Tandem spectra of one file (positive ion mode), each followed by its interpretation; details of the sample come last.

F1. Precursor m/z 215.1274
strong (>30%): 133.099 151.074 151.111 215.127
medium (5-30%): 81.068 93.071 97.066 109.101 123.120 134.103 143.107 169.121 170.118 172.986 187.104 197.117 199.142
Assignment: Likely formula C11H18O4 ([M+H]+, ion C11H19O4+). (p = 0.90). Retention time: 227 s.
Peak assignments: m/z 215.127 C11H19O4+ (precursor) | m/z 197.117 C11H17O3+ (loss of H2O) | m/z 169.121 C10H17O2+ (loss of CH2O2) | m/z 151.111 C10H15O+ (loss of CH2O2 + H2O) | m/z 151.074 C9H11O2+ (loss of C2H8O2) | m/z 143.107 C8H15O2+ (loss of C3H4O2) | m/z 109.101 C8H13+ | m/z 97.066 C6H9O+ | m/z 81.068 C6H9+

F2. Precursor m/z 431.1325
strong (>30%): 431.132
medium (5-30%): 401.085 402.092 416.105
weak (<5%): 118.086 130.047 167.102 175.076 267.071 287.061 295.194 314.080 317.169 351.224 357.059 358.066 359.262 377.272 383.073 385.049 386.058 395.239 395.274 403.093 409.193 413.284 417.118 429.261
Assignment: The ion is C22H23O9+. (p = 0.96). Retention time: 272 s.
Peak assignments: m/z 431.132 C22H23O9+ (precursor) | m/z 417.118 C21H21O9+ (loss of CH2) | m/z 401.085 C20H17O9+ (loss of C2H6) | m/z 383.073 C20H15O8+ (loss of C2H8O) | m/z 357.059 C18H13O8+ (loss of C4H10O) | m/z 267.071 C9H15O9+ | m/z 175.076 C11H11O2+

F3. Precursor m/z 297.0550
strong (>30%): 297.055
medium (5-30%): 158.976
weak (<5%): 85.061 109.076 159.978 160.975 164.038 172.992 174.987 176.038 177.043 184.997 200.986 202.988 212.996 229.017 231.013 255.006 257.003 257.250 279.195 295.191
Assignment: imazalil, C=CCOC(Cn1ccnc1)c1ccc(Cl)cc1Cl; C14H14Cl2N2O, [M+H]+. No standard was run. Likely class: Benzene and substituted derivatives. (p = 0.96). Retention time: 237 s.
Ranked candidates for C14H14Cl2N2O [M+H]+: 0.96 imazalil, C=CCOC(Cn1ccnc1)c1ccc(Cl)cc1Cl | 0.04 not listed
Peak assignments: m/z 297.055 C14H15Cl2N2O+ (precursor) | m/z 229.017 C11H11Cl2O+ from *CC(OCC=C)c1ccc(Cl)cc1Cl | m/z 212.996 C9H7Cl2N2+ (loss of C5H8O) | m/z 200.986 C9H7Cl2O+ (loss of C5H8N2) | m/z 172.992 C8H7Cl2+ | m/z 158.976 C7H5Cl2+ | m/z 109.076 C6H9N2+

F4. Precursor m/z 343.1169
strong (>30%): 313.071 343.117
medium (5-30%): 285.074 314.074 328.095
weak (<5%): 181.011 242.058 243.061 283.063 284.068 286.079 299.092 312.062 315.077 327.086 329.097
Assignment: [M+H]+ of C19H18O6. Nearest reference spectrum 6-Demethoxytangeretin, COc1ccc(-c2cc(=O)c3c(OC)cc(OC)c(OC)c3o2)cc1; the fit is partial, so an isomer is as likely. Compound class: Phenylpropanoids and polyketides / Flavonoids. Retention time: 269 s.
Peak assignments: m/z 343.117 C19H19O6+ (precursor) | m/z 327.086 C18H15O6+ (loss of CH4) | m/z 313.071 C17H13O6+ (loss of C2H6) | m/z 299.092 C17H15O5+ (loss of C2H4O) | m/z 285.074 C16H13O5+ (loss of C3H6O) | m/z 181.011 C8H5O5+

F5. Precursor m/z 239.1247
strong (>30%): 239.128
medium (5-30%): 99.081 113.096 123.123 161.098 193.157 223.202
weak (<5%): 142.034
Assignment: No confident match or formula. Retention time: 293 s.

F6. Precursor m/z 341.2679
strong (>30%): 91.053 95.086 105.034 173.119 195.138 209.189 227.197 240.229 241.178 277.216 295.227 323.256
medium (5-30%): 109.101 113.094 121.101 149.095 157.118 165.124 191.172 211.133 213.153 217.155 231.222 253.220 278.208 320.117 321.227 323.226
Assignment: The ion is C20H37O4+. (p = 0.94). Retention time: 309 s.
Peak assignments: m/z 323.256 C20H35O3+ (loss of H2O) | m/z 295.227 C18H31O3+ (loss of C2H6O) | m/z 277.216 C18H29O2+ (loss of C2H8O2) | m/z 241.178 C14H25O3+ | m/z 211.133 C12H19O3+ | m/z 209.189 C14H25O+ | m/z 195.138 C12H19O2+ | m/z 149.095 C10H13O+ | m/z 121.101 C9H13+ | m/z 109.101 C8H13+ | m/z 105.034 C7H5O+ | m/z 95.086 C7H11+ | m/z 91.053 C7H7+

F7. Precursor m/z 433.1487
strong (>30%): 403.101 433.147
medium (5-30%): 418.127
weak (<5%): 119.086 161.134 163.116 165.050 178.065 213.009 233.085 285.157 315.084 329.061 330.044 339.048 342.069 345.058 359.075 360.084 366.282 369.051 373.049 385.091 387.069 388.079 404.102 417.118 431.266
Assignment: Likely formula C22H24O9 ([M+H]+, ion C22H25O9+). (p = 0.95). Retention time: 296 s.
Ranked candidates for C22H24O9 [M+H]+: 0.10 Agecorynin C, COc1cc(OC)c(-c2cc(=O)c3c(OC)c(OC)c(OC)c(OC)c3o2)cc1OC | 0.03 Benthamitin, COc1cc(OC)c(-c2oc3cc(OC)c(OC)c(OC)c3c(=O)c2OC)cc1OC | 0.87 not listed
Peak assignments: m/z 433.147 C22H25O9+ (precursor) | m/z 403.101 C20H19O9+ (loss of C2H6) | m/z 385.091 C20H17O8+ (loss of C2H8O) | m/z 345.058 C17H13O8+ (loss of C5H12O) | m/z 315.084 C17H15O6+

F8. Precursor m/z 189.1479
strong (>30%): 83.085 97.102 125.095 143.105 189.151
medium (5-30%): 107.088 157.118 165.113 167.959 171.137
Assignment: Likely formula C10H20O3 ([M+H]+, ion C10H21O3+). Likely class: Fatty Acyls. (p = 0.93). Retention time: 240 s.
Peak assignments: m/z 171.137 C10H19O2+ (loss of H2O) | m/z 143.105 C8H15O2+ (loss of C2H6O) | m/z 125.095 C8H13O+ (loss of C2H8O2) | m/z 83.085 C6H11+

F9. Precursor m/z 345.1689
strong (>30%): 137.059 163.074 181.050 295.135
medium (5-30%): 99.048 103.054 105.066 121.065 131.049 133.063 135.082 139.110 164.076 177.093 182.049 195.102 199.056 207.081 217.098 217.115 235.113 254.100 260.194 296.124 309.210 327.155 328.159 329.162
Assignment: The ion is C20H25O5+. (p = 1.00). Retention time: 179 s.
Ranked candidates for C20H26O6 [M+H-H2O]+: 0.21 Secoisolariciresinol, COc1cc(CC(CO)C(CO)Cc2ccc(O)c(OC)c2)ccc1O | 0.79 not listed
Peak assignments: m/z 295.135 C19H19O3+ (loss of CH6O2) | m/z 235.113 C17H15O+ | m/z 195.102 C11H15O3+ | m/z 181.050 C9H9O4+ | m/z 163.074 C10H11O2+ | m/z 137.059 C8H9O2+ | m/z 131.049 C9H7O+ | m/z 121.065 C8H9O+ | m/z 103.054 C8H7+

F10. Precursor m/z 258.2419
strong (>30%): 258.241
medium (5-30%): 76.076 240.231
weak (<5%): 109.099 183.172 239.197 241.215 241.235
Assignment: The ion is C15H32NO2+. Likely class: Fatty Acyls. (p = 1.00). Retention time: 334 s.
Peak assignments: m/z 258.241 C15H32NO2+ (precursor) | m/z 241.215 C15H29O2+ (loss of NH3) | m/z 240.231 C15H30NO+ (loss of H2O) | m/z 76.076 C3H10NO+

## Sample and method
Organism: Homo sapiens
Mass spectrometer: maXis
Preparation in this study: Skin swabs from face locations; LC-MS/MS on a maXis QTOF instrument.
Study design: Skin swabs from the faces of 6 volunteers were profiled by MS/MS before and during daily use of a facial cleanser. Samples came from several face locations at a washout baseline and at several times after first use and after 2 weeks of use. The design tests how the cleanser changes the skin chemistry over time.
Sample: time: end of washout, week 4; material: facial skin swab; treatment: no cleanser (washout, water only)
Data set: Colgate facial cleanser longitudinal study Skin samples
Tags: Facial cleanser, skin, temporal
